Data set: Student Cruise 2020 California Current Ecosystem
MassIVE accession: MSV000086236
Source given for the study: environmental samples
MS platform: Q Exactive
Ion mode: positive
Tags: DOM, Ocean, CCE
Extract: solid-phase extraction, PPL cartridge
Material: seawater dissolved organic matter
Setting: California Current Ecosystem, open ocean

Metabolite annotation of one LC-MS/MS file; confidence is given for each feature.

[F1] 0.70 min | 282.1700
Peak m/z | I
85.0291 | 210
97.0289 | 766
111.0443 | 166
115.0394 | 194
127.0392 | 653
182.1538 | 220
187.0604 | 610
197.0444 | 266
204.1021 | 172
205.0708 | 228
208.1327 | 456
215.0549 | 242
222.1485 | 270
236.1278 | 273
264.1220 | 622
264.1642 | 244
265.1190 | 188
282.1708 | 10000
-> Composition C15H24NO4+; not identified further.
Annotated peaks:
- 282.1708 C15H24NO4+ precursor
- 204.1021 C12H14NO2+ loss of C3H10O2
- 182.1538 C11H20NO+ loss of C4H4O3
- 127.0392 C6H7O3+ loss of C9H17NO
- 115.0394 C5H7O3+ loss of C10H17NO
- 111.0443 C6H7O2+ loss of C9H17NO2
- 97.0289 C5H5O2+ loss of C10H19NO2
- 85.0291 C4H5O2+ loss of C11H19NO2

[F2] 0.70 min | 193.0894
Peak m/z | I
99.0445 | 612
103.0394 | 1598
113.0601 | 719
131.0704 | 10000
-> Ion C8H17O3S+, likely [M]+ of C8H17O3S; structure open.
Possible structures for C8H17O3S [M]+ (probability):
- 0.14 COC(=O)CC(O)CC[S+](C)C (in silico)
- 0.86 none of these
Annotated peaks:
- 131.0704 C6H11O3+ loss of C2H6S
- 113.0601 C6H9O2+ loss of C2H8OS
- 103.0394 C4H7O3+ loss of C4H10S
- 99.0445 C5H7O2+ loss of C3H10OS

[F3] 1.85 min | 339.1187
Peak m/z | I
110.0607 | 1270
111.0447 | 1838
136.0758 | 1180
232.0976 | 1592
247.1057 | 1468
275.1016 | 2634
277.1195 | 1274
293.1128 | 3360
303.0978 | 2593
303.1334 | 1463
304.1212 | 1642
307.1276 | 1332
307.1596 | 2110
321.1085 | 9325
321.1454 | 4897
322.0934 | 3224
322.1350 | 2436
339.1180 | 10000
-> Composition C15H19N2O7+; not identified further.
Annotated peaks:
- 339.1180 C15H19N2O7+ precursor
- 322.0934 C15H16NO7+ loss of NH3
- 321.1085 C15H17N2O6+ loss of H2O
- 303.0978 C15H15N2O5+ loss of 2 H2O
- 277.1195 C14H17N2O4+ loss of CH2O3
- 275.1016 C11H17NO7+•
- 232.0976 C13H14NO3+ loss of C2H5NO4
- 136.0758 C8H10NO+
- 111.0447 C6H7O2+
- 110.0607 C6H8NO+

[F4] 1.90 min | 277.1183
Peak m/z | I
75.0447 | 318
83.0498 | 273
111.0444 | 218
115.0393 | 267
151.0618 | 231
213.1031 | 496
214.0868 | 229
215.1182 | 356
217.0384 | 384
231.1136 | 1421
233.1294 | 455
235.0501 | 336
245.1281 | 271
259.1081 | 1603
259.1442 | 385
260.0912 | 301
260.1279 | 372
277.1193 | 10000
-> Composition C14H17N2O4+; not identified further.
Annotated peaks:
- 277.1193 C14H17N2O4+ precursor
- 259.1081 C14H15N2O3+ loss of H2O
- 233.1294 C13H17N2O2+ loss of CO2
- 231.1136 C13H15N2O2+ loss of CH2O2
- 217.0384 C11H7NO4+•
- 215.1182 C13H15N2O+ loss of CH2O3
- 214.0868 C13H12NO2+ loss of CH5NO2
- 213.1031 C13H13N2O+ loss of CH2O2 + H2O
- 115.0393 C5H7O3+ loss of C9H10N2O
- 111.0444 C6H7O2+ loss of C8H10N2O2
- 83.0498 C5H7O+ loss of C9H10N2O3
- 75.0447 C3H7O2+

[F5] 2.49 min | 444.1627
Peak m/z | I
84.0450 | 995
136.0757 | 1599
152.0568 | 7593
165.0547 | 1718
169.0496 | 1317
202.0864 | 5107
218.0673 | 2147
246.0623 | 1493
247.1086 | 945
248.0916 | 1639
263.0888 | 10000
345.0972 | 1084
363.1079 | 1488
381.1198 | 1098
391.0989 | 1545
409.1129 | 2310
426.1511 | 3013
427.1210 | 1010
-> Ion C19H22N7O6+, likely [M+H]+ of C19H21N7O6; structure open. Class: Carboxylic acids and derivatives.
Annotated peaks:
- 363.1079 C17H13N7O3+•
- 263.0888 C10H11N6O3+ loss of C9H11NO3
- 247.1086 C13H15N2O3+ loss of C6H7N5O3
- 246.0623 C10H8N5O3+ loss of C9H14N2O3
- 202.0864 C12H12NO2+
- 169.0496 C8H9O4+
- 165.0547 C9H9O3+
- 136.0757 C8H10NO+
- 84.0450 C4H6NO+

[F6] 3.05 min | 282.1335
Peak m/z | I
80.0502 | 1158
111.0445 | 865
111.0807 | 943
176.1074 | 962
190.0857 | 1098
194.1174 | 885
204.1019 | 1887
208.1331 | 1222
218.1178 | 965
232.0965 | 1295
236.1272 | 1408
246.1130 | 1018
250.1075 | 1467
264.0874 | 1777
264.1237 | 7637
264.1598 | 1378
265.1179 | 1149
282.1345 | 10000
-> Ion C14H20NO5+, likely [M+H]+ of C14H19NO5; structure open.
Annotated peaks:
- 282.1345 C14H20NO5+ precursor
- 264.1237 C14H18NO4+ loss of H2O
- 250.1075 C13H16NO4+ loss of CH4O
- 246.1130 C14H16NO3+ loss of 2 H2O
- 218.1178 C13H16NO2+ loss of CH2O2 + H2O
- 208.1331 C12H18NO2+ loss of C2H2O3
- 204.1019 C12H14NO2+ loss of C2H6O3
- 194.1174 C11H16NO2+ loss of C3H4O3
- 176.1074 C11H14NO+ loss of C3H6O4
- 111.0807 C7H11O+ loss of C7H9NO4
- 111.0445 C6H7O2+ loss of C8H13NO3
- 80.0502 C5H6N+

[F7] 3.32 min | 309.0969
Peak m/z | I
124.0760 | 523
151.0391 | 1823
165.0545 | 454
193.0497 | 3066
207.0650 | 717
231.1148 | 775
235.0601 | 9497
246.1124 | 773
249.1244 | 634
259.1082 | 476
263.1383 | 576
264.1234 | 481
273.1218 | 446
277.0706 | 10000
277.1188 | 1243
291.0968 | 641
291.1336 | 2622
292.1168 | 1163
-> Ion C15H17O7+, likely [M+H]+ of C15H16O7; structure open.
Annotated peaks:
- 277.0706 C14H13O6+ loss of CH4O
- 235.0601 C12H11O5+ loss of C3H6O2
- 207.0650 C11H11O4+ loss of C4H6O3
- 193.0497 C10H9O4+ loss of C5H8O3
- 165.0545 C9H9O3+ loss of C6H8O4
- 151.0391 C8H7O3+ loss of C7H10O4

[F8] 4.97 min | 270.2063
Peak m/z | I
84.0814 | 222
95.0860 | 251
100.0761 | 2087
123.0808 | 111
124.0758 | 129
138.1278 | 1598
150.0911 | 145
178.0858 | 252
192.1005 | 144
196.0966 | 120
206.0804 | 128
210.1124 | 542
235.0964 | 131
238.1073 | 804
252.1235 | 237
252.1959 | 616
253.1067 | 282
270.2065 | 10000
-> Composition C15H28NO3+; not identified further.
Annotated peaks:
- 270.2065 C15H28NO3+ precursor
- 252.1959 C15H26NO2+ loss of H2O
- 138.1278 C9H16N+ loss of C6H12O3
- 124.0758 C7H10NO+ loss of C8H18O2
- 123.0808 C8H11O+ loss of C7H17NO2
- 100.0761 C5H10NO+ loss of C10H18O2
- 95.0860 C7H11+ loss of C8H17NO3
- 84.0814 C5H10N+ loss of C10H18O3

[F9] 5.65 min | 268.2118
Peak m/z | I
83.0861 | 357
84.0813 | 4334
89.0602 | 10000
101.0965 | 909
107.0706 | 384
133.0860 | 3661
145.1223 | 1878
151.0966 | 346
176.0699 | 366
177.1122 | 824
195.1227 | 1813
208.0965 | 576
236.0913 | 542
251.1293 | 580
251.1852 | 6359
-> Composition C12H30NO5+; not identified further. Class: Organooxygen compounds.
Annotated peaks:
- 251.1852 C12H27O5+ loss of NH3
- 195.1227 C8H19O5+ loss of C4H11N
- 145.1223 C8H17O2+ loss of C4H13NO3
- 133.0860 C6H13O3+ loss of C6H17NO2
- 101.0965 C6H13O+ loss of C6H17NO4
- 89.0602 C4H9O2+ loss of C8H21NO3

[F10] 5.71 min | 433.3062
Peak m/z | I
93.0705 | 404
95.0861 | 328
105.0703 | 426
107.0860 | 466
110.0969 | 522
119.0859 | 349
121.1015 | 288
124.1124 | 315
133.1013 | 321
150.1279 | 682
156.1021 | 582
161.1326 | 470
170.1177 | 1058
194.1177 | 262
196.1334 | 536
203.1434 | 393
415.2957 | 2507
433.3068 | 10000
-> Composition C25H41N2O4+; not identified further.
Annotated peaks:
- 433.3068 C25H41N2O4+ precursor
- 415.2957 C25H39N2O3+ loss of H2O
- 203.1434 C14H19O+
- 196.1334 C11H18NO2+
- 194.1177 C11H16NO2+
- 170.1177 C9H16NO2+
- 161.1326 C12H17+
- 156.1021 C8H14NO2+
- 150.1279 C10H16N+
- 133.1013 C10H13+
- 124.1124 C8H14N+
- 121.1015 C9H13+
- 119.0859 C9H11+
- 110.0969 C7H12N+
- 107.0860 C8H11+
- 105.0703 C8H9+
- 95.0861 C7H11+
- 93.0705 C7H9+

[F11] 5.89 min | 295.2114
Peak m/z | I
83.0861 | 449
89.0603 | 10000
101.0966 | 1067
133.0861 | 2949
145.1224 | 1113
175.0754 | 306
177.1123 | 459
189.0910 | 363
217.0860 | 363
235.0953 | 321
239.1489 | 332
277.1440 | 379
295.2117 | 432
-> Composition C14H31O6+; not identified further.
Annotated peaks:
- 295.2117 C14H31O6+ precursor
- 177.1123 C8H17O4+ loss of C6H14O2
- 145.1224 C8H17O2+ loss of C6H14O4
- 133.0861 C6H13O3+ loss of C8H18O3
- 101.0966 C6H13O+ loss of C8H18O5
- 89.0603 C4H9O2+
- 83.0861 C6H11+

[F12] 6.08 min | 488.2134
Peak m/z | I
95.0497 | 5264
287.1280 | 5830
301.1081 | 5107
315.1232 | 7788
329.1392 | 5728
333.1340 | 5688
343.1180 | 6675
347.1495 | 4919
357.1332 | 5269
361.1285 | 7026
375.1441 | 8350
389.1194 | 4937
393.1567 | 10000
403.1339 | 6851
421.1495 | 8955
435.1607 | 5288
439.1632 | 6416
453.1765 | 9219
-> Composition C22H34NO11+; not identified further.
Annotated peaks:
- 453.1765 C22H29O10+ loss of H2O + NH3
- 421.1495 C21H25O9+ loss of CH9NO2
- 393.1567 C20H25O8+ loss of C2H9NO3
- 375.1441 C20H23O7+ loss of C2H11NO4
- 361.1285 C19H21O7+ loss of C3H13NO4
- 347.1495 C19H23O6+ loss of C3H11NO5
- 343.1180 C19H19O6+ loss of C3H15NO5
- 329.1392 C19H21O5+ loss of C3H13NO6
- 95.0497 C6H7O+

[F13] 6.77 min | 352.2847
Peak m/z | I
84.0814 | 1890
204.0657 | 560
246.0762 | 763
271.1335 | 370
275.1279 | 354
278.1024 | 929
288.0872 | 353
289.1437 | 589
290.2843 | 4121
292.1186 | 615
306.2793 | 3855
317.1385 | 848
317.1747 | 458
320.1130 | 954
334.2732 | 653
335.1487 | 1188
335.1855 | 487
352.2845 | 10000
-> Composition C21H38NO3+; not identified further.
Annotated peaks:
- 352.2845 C21H38NO3+ precursor
- 306.2793 C20H36NO+ loss of CH2O2
- 290.2843 C20H36N+ loss of CH2O3
- 84.0814 C5H10N+

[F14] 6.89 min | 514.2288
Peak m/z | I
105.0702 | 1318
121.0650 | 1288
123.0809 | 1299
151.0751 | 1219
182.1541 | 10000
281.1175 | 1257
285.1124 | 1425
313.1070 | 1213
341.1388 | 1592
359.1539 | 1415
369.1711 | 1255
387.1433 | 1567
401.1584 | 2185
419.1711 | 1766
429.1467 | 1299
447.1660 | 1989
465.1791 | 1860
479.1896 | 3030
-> Composition C24H36NO11+; not identified further.
Annotated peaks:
- 447.1660 C23H27O9+ loss of CH9NO2
- 419.1711 C22H27O8+ loss of C2H9NO3
- 369.1711 C22H25O5+ loss of C2H11NO6
- 281.1175 C18H17O3+
- 182.1541 C11H20NO+
- 151.0751 C9H11O2+
- 123.0809 C8H11O+
- 121.0650 C8H9O+
- 105.0702 C8H9+

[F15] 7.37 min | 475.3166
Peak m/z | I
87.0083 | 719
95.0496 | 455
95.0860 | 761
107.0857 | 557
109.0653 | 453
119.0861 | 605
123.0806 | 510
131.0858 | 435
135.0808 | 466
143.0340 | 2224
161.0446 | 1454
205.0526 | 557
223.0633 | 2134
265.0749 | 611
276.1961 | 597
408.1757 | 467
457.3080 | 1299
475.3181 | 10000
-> The ion is best explained as C27H43N2O5+.
Annotated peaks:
- 475.3181 C27H43N2O5+ precursor
- 457.3080 C27H41N2O4+ loss of H2O
- 276.1961 C17H26NO2+ loss of C10H17NO3
- 223.0633 C14H9NO2+•
- 161.0446 C6H9O5+
- 143.0340 C6H7O4+
- 135.0808 C9H11O+
- 131.0858 C10H11+
- 123.0806 C8H11O+
- 119.0861 C9H11+
- 109.0653 C7H9O+
- 107.0857 C8H11+
- 95.0860 C7H11+
- 95.0496 C6H7O+
- 87.0083 C3H3O3+

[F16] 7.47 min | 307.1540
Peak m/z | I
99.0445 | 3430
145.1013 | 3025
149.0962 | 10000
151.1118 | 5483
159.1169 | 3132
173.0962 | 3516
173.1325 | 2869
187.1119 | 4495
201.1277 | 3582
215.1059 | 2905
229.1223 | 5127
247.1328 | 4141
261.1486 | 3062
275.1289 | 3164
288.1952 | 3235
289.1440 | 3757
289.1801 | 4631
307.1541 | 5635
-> Composition C17H23O5+; not identified further.
Annotated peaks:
- 307.1541 C17H23O5+ precursor
- 289.1440 C17H21O4+ loss of H2O
- 275.1289 C16H19O4+ loss of CH4O
- 261.1486 C16H21O3+ loss of CH2O2
- 247.1328 C15H19O3+ loss of C2H4O2
- 229.1223 C15H17O2+ loss of C2H6O3
- 201.1277 C14H17O+ loss of C3H6O4
- 187.1119 C13H15O+ loss of C4H8O4
- 173.1325 C13H17+ loss of C4H6O5
- 173.0962 C12H13O+ loss of C5H10O4
- 159.1169 C12H15+ loss of C5H8O5
- 151.1118 C10H15O+ loss of C7H8O4
- 149.0962 C10H13O+ loss of C7H10O4
- 145.1013 C11H13+ loss of C6H10O5
- 99.0445 C5H7O2+

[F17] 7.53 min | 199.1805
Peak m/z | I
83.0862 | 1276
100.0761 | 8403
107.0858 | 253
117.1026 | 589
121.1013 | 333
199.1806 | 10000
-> Ion C11H23N2O+, likely [M+H]+ of C11H22N2O; structure open.
Annotated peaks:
- 199.1806 C11H23N2O+ precursor
- 117.1026 C5H13N2O+ loss of C6H10
- 100.0761 C5H10NO+ loss of C6H13N
- 83.0862 C6H11+ loss of C5H12N2O

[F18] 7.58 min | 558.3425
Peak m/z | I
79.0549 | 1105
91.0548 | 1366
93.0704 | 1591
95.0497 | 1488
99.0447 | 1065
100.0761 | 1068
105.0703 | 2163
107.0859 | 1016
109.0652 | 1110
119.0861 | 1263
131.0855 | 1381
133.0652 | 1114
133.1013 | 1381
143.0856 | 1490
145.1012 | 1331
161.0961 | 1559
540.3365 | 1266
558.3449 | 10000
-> Composition C32H48NO7+; not identified further.
Annotated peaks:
- 558.3449 C32H48NO7+ precursor
- 161.0961 C11H13O+
- 145.1012 C11H13+
- 143.0856 C11H11+
- 133.1013 C10H13+
- 133.0652 C9H9O+
- 131.0855 C10H11+
- 119.0861 C9H11+
- 109.0652 C7H9O+
- 107.0859 C8H11+
- 105.0703 C8H9+
- 100.0761 C5H10NO+
- 99.0447 C5H7O2+
- 95.0497 C6H7O+
- 93.0704 C7H9+
- 91.0548 C7H7+
- 79.0549 C6H7+

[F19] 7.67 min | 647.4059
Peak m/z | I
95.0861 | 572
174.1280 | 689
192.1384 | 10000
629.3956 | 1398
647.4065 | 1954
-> Level 4: C39H54N2O6 | [M+H]+.
Annotated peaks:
- 647.4065 C39H55N2O6+ precursor
- 629.3956 C39H53N2O5+ loss of H2O
- 192.1384 C12H18NO+
- 174.1280 C12H16N+
- 95.0861 C7H11+

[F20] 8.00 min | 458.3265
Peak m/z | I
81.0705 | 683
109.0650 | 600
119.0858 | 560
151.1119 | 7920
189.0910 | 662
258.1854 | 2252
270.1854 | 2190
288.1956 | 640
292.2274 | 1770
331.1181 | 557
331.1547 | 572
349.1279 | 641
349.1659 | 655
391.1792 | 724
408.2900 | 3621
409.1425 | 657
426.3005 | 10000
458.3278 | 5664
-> Composition C28H44NO4+; not identified further.
Annotated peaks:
- 458.3278 C28H44NO4+ precursor
- 426.3005 C27H40NO3+ loss of CH4O
- 408.2900 C27H38NO2+ loss of CH6O2
- 292.2274 C18H30NO2+ loss of C10H14O2
- 270.1854 C18H24NO+ loss of C10H20O3
- 258.1854 C17H24NO+
- 189.0910 C12H13O2+
- 151.1119 C10H15O+
- 119.0858 C9H11+
- 109.0650 C7H9O+
- 81.0705 C6H9+

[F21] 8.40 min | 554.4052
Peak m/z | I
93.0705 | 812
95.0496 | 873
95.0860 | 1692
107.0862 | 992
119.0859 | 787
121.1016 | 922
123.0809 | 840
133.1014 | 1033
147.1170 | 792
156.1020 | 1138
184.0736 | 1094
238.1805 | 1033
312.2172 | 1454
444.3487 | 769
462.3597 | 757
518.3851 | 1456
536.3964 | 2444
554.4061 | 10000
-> Formula only (level 4): C31H55NO7, [M+H]+.
Annotated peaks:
- 554.4061 C31H56NO7+ precursor
- 536.3964 C31H54NO6+ loss of H2O
- 518.3851 C31H52NO5+ loss of 2 H2O
- 462.3597 C28H48NO4+ loss of C3H8O3
- 444.3487 C28H46NO3+ loss of C3H10O4
- 312.2172 C17H30NO4+
- 238.1805 C14H24NO2+
- 184.0736 C9H12O4+•
- 156.1020 C8H14NO2+
- 147.1170 C11H15+
- 133.1014 C10H13+
- 123.0809 C8H11O+
- 121.1016 C9H13+
- 119.0859 C9H11+
- 107.0862 C8H11+
- 95.0860 C7H11+
- 95.0496 C6H7O+
- 93.0705 C7H9+

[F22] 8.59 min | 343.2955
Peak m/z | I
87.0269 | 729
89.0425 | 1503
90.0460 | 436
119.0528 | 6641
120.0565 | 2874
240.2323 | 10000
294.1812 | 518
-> Composition C19H39N2O3+; not identified further. Class: Carboxylic acids and derivatives.
Annotated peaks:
- 240.2323 C15H30NO+ loss of C4H9NO2

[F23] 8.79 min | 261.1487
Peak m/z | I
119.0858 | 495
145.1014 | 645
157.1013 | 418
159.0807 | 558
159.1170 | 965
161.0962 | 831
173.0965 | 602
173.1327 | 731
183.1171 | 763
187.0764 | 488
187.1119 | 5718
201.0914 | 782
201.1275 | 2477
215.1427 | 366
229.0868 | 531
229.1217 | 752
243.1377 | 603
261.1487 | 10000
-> Composition C16H21O3+; not identified further.
Annotated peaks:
- 261.1487 C16H21O3+ precursor
- 201.1275 C14H17O+ loss of C2H4O2
- 201.0914 C13H13O2+ loss of C3H8O
- 187.1119 C13H15O+ loss of C3H6O2
- 187.0764 C12H11O2+ loss of C4H10O
- 183.1171 C14H15+ loss of C2H6O3
- 173.1327 C13H17+ loss of C3H4O3
- 173.0965 C12H13O+ loss of C4H8O2
- 161.0962 C11H13O+ loss of C5H8O2
- 159.1170 C12H15+ loss of C4H6O3
- 159.0807 C11H11O+ loss of C5H10O2
- 157.1013 C12H13+ loss of C4H8O3
- 145.1014 C11H13+ loss of C5H8O3
- 119.0858 C9H11+ loss of C7H10O3

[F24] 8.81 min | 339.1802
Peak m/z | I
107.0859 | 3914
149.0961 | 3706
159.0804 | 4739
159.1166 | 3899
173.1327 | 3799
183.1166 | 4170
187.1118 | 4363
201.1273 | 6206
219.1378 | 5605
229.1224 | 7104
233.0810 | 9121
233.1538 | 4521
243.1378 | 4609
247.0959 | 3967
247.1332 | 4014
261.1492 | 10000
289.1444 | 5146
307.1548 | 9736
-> Ion C18H27O6+, likely [M+H]+ of C18H26O6; structure open.
Annotated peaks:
- 307.1548 C17H23O5+ loss of CH4O
- 289.1444 C17H21O4+ loss of CH6O2
- 261.1492 C16H21O3+ loss of C2H6O3
- 247.1332 C15H19O3+ loss of C3H8O3
- 243.1378 C16H19O2+ loss of C2H8O4
- 233.1538 C15H21O2+ loss of C3H6O4
- 229.1224 C15H17O2+ loss of C3H10O4
- 219.1378 C14H19O2+ loss of C4H8O4
- 201.1273 C14H17O+ loss of C4H10O5
- 187.1118 C13H15O+ loss of C5H12O5
- 183.1166 C14H15+ loss of C4H12O6
- 173.1327 C13H17+ loss of C5H10O6
- 159.1166 C12H15+ loss of C6H12O6
- 159.0804 C11H11O+ loss of C7H16O5
- 149.0961 C10H13O+ loss of C8H14O5
- 107.0859 C8H11+

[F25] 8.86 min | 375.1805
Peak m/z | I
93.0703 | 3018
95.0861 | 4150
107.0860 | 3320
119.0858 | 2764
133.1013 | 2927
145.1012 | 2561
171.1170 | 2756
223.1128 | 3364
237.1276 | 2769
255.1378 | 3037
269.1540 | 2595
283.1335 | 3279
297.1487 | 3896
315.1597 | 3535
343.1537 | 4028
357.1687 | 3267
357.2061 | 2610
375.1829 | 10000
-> Composition C21H27O6+; not identified further.
Annotated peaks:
- 375.1829 C21H27O6+ precursor
- 315.1597 C19H23O4+ loss of C2H4O2
- 297.1487 C19H21O3+ loss of C2H6O3
- 283.1335 C18H19O3+ loss of C3H8O3
- 269.1540 C18H21O2+ loss of C3H6O4
- 255.1378 C17H19O2+ loss of C4H8O4
- 237.1276 C17H17O+ loss of C4H10O5
- 223.1128 C16H15O+ loss of C5H12O5
- 171.1170 C13H15+
- 145.1012 C11H13+
- 133.1013 C10H13+
- 119.0858 C9H11+
- 107.0860 C8H11+
- 95.0861 C7H11+
- 93.0703 C7H9+

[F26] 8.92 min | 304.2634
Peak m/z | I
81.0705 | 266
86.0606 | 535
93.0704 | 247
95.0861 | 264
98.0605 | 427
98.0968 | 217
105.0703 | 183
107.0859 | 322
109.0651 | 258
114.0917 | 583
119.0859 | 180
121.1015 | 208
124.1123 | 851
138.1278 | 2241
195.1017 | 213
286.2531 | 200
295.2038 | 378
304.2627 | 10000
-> Ion C20H34NO+, likely [M+H]+ of C20H33NO; structure open.
Annotated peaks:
- 304.2627 C20H34NO+ precursor
- 286.2531 C20H32N+ loss of H2O
- 138.1278 C9H16N+ loss of C11H18O
- 124.1123 C8H14N+ loss of C12H20O
- 121.1015 C9H13+ loss of C11H21NO
- 119.0859 C9H11+ loss of C11H23NO
- 114.0917 C6H12NO+ loss of C14H22
- 109.0651 C7H9O+ loss of C13H25N
- 107.0859 C8H11+ loss of C12H23NO
- 105.0703 C8H9+ loss of C12H25NO
- 98.0968 C6H12N+
- 98.0605 C5H8NO+
- 95.0861 C7H11+
- 93.0704 C7H9+
- 86.0606 C4H8NO+
- 81.0705 C6H9+

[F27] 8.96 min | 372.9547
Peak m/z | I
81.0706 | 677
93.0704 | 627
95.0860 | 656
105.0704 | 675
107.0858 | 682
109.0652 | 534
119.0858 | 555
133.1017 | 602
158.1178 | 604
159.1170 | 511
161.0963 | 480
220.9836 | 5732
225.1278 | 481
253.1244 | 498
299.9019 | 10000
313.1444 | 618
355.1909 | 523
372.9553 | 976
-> Ion C13H15Br2N2O+, likely [M+H]+ of C13H14Br2N2O; structure open. Class: Indoles and derivatives.
Annotated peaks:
- 372.9553 C13H15Br2N2O+ precursor
- 299.9019 C10H8Br2N+ loss of C3H7NO
- 220.9836 C10H8BrN+•
- 161.0963 C11H13O+
- 159.1170 C12H15+
- 133.1017 C10H13+
- 119.0858 C9H11+
- 109.0652 C7H9O+
- 107.0858 C8H11+
- 105.0704 C8H9+
- 95.0860 C7H11+
- 93.0704 C7H9+
- 81.0706 C6H9+

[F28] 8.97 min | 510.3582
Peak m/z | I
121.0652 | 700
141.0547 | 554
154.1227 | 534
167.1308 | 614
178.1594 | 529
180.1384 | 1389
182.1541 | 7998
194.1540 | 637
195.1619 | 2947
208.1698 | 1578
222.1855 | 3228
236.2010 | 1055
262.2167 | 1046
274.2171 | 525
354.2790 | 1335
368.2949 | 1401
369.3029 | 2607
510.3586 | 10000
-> Ion formula probably C32H48NO4+.
Annotated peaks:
- 510.3586 C32H48NO4+ precursor
- 369.3029 C25H39NO+•
- 368.2949 C25H38NO+ loss of C7H10O3
- 274.2171 C18H28NO+
- 262.2167 C17H28NO+
- 236.2010 C15H26NO+
- 222.1855 C14H24NO+
- 208.1698 C13H22NO+
- 194.1540 C12H20NO+
- 182.1541 C11H20NO+
- 180.1384 C11H18NO+
- 178.1594 C12H20N+
- 154.1227 C9H16NO+
- 141.0547 C7H9O3+
- 121.0652 C8H9O+

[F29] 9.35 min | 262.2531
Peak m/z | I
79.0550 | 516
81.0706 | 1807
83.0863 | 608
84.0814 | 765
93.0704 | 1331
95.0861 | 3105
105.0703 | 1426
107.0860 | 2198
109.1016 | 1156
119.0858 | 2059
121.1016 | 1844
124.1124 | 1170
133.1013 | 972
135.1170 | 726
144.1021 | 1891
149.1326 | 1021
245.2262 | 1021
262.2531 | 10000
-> Composition C18H32N+; not identified further.
Annotated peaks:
- 262.2531 C18H32N+ precursor
- 245.2262 C18H29+ loss of NH3
- 149.1326 C11H17+ loss of C7H15N
- 135.1170 C10H15+ loss of C8H17N
- 133.1013 C10H13+ loss of C8H19N
- 124.1124 C8H14N+ loss of C10H18
- 121.1016 C9H13+ loss of C9H19N
- 119.0858 C9H11+ loss of C9H21N
- 109.1016 C8H13+ loss of C10H19N
- 107.0860 C8H11+ loss of C10H21N
- 105.0703 C8H9+ loss of C10H23N
- 95.0861 C7H11+ loss of C11H21N
- 93.0704 C7H9+ loss of C11H23N
- 84.0814 C5H10N+ loss of C13H22
- 83.0863 C6H11+ loss of C12H21N
- 81.0706 C6H9+ loss of C12H23N
- 79.0550 C6H7+ loss of C12H25N
